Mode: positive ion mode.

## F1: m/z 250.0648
{92.0496=158(C6H6N+) 95.0605=279(C5H7N2+) 108.0446=323(C6H6NO+) 156.0117=1000(C6H6NO2S+ (C5H6N2 lost)) 157.0069=94(C5H5N2O2S+ (C6H7N lost)) 157.0151=65 184.0875=381(C11H10N3+ (H2O2S lost)) 185.0906=48 250.0647=917(C11H12N3O2S+ (precursor))}
Assignment: Level 2: Sulfapyridine | C11H11N3O2S | [M+H]+ | Nc1ccc(S(=O)(=O)Nc2ccccn2)cc1. Belongs to Benzenoids / Benzene and substituted derivatives. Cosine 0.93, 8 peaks. Retention 184 s.

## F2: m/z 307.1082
{124.0762=52 164.0710=59(C9H10NO2+) 166.0867=60 289.0973=1000(C18H13N2O2+ (H2O lost)) 290.1009=232 307.1081=313(C18H15N2O3+ (precursor))}
Assignment: C18H15N2O3+; most likely C18H14N2O3 as [M+H]+. No structure assigned. Retention 177 s.

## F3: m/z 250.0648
{59.0496=70 92.0495=142(C6H6N+) 95.0605=287(C5H7N2+) 108.0446=337(C6H6NO+) 156.0116=1000(C6H6NO2S+ (C5H6N2 lost)) 157.0066=81(C5H5N2O2S+ (C6H7N lost)) 157.0154=72 184.0875=391(C11H10N3+ (H2O2S lost)) 185.0909=58 250.0645=936(C11H12N3O2S+ (precursor))}
Assignment: [M+H]+, C11H11N3O2S, Nc1ccc(S(=O)(=O)Nc2ccccn2)cc1, Sulfapyridine [level 2]. Belongs to Benzenoids / Benzene and substituted derivatives. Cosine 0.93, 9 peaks. Retention 162 s.

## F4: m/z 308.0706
{70.0655=55(C4H8N+) 72.0812=53 84.0810=58(C5H10N+) 86.0966=101 95.0605=190(C5H7N2+) 96.0445=47(C5H6NO+) 108.0445=231(C6H6NO+) 109.0399=78(C5H5N2O+) 110.0478=475(C5H6N2O+•) 111.0554=114(C5H7N2O+) 122.0605=111(C7H8NO+) 134.0604=279(C8H8NO+) 136.0761=65(C8H10NO+) 144.1020=63 150.0554=85(C8H8NO2+) 152.0713=52(C8H10NO2+) 166.0502=51(C8H8NO3+) 198.0226=417(C8H8NO3S+) 214.0176=116(C8H8NO4S+ (C5H6N2 lost)) 242.0927=397(C13H12N3O2+ (H2O2S lost)) 251.0917=299 308.0705=1000(C13H14N3O4S+ (precursor))}
Assignment: C13H14N3O4S+; most likely C13H13N3O4S as [M+H]+. No structure assigned. Class: Benzene and substituted derivatives. Retention 142 s.
Chance of each structure for C13H13N3O4S [M+H]+: N-[4-[(3-hydroxy-2-pyridinyl)sulfamoyl]phenyl]acetamide, CC(=O)Nc1ccc(S(=O)(=O)Nc2ncccc2O)cc1 30%; N-[4-[(5-hydroxy-2-pyridinyl)sulfamoyl]phenyl]acetamide, CC(=O)Nc1ccc(S(=O)(=O)Nc2ccc(O)cn2)cc1 16%; CC(=O)Nc1ccc(S(=O)(=O)N=c2ccccn2O)cc1 11%; N-[4-[hydroxy(pyridin-2-yl)sulfamoyl]phenyl]acetamide, CC(=O)Nc1ccc(S(=O)(=O)N(O)c2ccccn2)cc1 4%; other 39%

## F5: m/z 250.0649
{92.0495=129(C6H6N+) 95.0605=230(C5H7N2+) 108.0446=360(C6H6NO+) 156.0117=1000(C6H6NO2S+ (C5H6N2 lost)) 157.0069=67(C5H5N2O2S+ (C6H7N lost)) 157.0147=59 184.0875=401(C11H10N3+ (H2O2S lost)) 250.0647=907(C11H12N3O2S+ (precursor))}
Assignment: C11H11N3O2S, seen as [M+H]+. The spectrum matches Sulfapyridine, Nc1ccc(S(=O)(=O)Nc2ccccn2)cc1 (MSI level 2). (Benzene and substituted derivatives). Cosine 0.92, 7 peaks. Retention 151 s.

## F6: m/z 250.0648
{92.0495=122(C6H6N+) 95.0605=296(C5H7N2+) 108.0445=352(C6H6NO+) 156.0116=912(C6H6NO2S+ (C5H6N2 lost)) 157.0068=59(C5H5N2O2S+ (C6H7N lost)) 157.0151=54 184.0874=388(C11H10N3+ (H2O2S lost)) 185.0907=52 250.0647=1000(C11H12N3O2S+ (precursor))}
Assignment: C11H11N3O2S, seen as [M+H]+. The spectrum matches Sulfapyridine, Nc1ccc(S(=O)(=O)Nc2ccccn2)cc1 (MSI level 2). (Benzene and substituted derivatives). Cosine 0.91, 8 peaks. Retention 207 s.

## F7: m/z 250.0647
{92.0495=149(C6H6N+) 95.0605=225(C5H7N2+) 108.0446=317(C6H6NO+) 156.0116=1000(C6H6NO2S+ (C5H6N2 lost)) 157.0070=78(C5H5N2O2S+ (C6H7N lost)) 157.0146=69 184.0874=384(C11H10N3+ (H2O2S lost)) 250.0647=965(C11H12N3O2S+ (precursor))}
Assignment: Level 2: Sulfapyridine | C11H11N3O2S | [M+H]+ | Nc1ccc(S(=O)(=O)Nc2ccccn2)cc1. Compound class: Benzenoids / Benzene and substituted derivatives. Retention 196 s.

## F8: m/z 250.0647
{92.0496=152(C6H6N+) 95.0605=274(C5H7N2+) 108.0446=346(C6H6NO+) 156.0117=960(C6H6NO2S+ (C5H6N2 lost)) 157.0069=88(C5H5N2O2S+ (C6H7N lost)) 157.0144=57 184.0875=424(C11H10N3+ (H2O2S lost)) 185.0908=52 250.0647=1000(C11H12N3O2S+ (precursor))}
Assignment: C11H11N3O2S, seen as [M+H]+. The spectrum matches Sulfapyridine, c1cc(N)ccc1S(=O)(=O)Nc1ccccn1 (MSI level 2). Class: Benzenoids / Benzene and substituted derivatives. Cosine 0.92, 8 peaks. Retention 173 s.

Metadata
Organism: Homo sapiens
Mass spectrometer: Q Exactive
Study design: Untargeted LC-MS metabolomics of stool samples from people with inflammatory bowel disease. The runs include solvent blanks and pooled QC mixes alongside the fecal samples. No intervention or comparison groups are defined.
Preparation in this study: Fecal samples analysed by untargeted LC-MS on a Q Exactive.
Material: feces
Clinical group: inflammatory bowel disease
Project: IBD Stool Samples Metabolomics
Repository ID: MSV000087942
